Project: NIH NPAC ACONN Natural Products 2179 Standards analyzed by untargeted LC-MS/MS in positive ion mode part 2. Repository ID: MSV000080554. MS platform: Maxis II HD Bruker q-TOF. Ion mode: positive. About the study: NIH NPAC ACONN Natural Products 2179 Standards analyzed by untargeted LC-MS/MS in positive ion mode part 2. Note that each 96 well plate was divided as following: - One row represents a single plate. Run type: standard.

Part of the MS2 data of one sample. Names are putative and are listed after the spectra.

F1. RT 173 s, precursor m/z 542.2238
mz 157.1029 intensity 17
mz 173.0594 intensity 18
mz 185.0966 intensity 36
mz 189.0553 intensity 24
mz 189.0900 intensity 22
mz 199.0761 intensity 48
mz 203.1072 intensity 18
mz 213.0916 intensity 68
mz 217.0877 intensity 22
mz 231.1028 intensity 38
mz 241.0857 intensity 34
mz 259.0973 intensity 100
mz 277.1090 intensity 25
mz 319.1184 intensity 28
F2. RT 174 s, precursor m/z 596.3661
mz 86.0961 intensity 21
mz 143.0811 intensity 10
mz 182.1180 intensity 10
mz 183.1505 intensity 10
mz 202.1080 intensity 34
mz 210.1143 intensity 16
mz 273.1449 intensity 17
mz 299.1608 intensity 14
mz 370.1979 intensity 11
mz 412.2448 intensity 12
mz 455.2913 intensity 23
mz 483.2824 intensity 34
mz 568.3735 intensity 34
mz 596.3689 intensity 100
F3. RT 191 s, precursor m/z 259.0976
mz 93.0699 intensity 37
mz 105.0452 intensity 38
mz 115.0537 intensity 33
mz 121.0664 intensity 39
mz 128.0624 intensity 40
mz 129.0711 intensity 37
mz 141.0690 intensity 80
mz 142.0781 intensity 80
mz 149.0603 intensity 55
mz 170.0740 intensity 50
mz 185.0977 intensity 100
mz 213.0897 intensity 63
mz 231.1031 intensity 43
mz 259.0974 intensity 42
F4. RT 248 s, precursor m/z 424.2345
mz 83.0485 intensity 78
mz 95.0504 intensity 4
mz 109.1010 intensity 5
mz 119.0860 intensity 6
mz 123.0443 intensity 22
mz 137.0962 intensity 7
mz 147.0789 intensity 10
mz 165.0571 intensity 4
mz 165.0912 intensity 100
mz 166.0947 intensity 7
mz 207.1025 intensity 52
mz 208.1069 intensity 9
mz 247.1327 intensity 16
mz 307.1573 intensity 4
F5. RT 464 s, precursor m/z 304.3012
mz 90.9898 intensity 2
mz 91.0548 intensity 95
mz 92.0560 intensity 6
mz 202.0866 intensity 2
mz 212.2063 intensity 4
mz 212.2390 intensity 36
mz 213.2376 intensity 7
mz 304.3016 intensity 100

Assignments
F1 (542.2238): Ion C25H36NO12+, likely [M+NH4]+ of C25H32O12; structure open.
Candidates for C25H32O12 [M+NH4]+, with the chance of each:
C=C(C)C(=O)OC1CC(C)(OC(C)=O)C2(O)CCC(C)(O)C(OC(C)=O)C23OC(=O)C(COC(C)=O)=C13 (in silico), p=0.24
none of these, p=0.76
F2 (596.3661): Ion C29H50N5O8+, likely [M+H]+ of C29H49N5O8; structure open.
Candidates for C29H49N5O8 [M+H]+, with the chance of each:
CCC(C)C1NC(=O)C2CCCN2C(=O)C(CC(C)CO)OC(=O)CCNC(=O)C(C)NC(=O)C(C(C)C)N(C)C1=O (in silico), p=0.19
CCC(C)C1NC(=O)C(C(C)CC)NC(=O)C2CCCN2C(=O)C(CC(C)CO)OC(=O)CCNC(=O)C(C)NC1=O (in silico), p=0.04
none of these, p=0.77
F3 (259.0976): The ion is C15H15O4+.
F4 (424.2345): Ion C22H34NO7+, likely [M+NH4]+ of C22H30O7; structure open. Likely class: Prenol lipids.
Candidates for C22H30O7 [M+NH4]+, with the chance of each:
CC=C(C)C(=O)OCC1=CC(OC(=O)C(C)=CC)C(C(C)C)C(OC(C)=O)C1=O, p=0.48
none of these, p=0.52
F5 (304.3012): [M]+ of C21H38N: Benzododecinium, CCCCCCCCCCCC[N+](C)(C)Cc1ccccc1, or an isomer much like it. Likely class: Benzene and substituted derivatives.
Candidates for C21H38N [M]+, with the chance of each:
Benzododecinium, CCCCCCCCCCCC[N+](C)(C)Cc1ccccc1, p=0.48
none of these, p=0.52
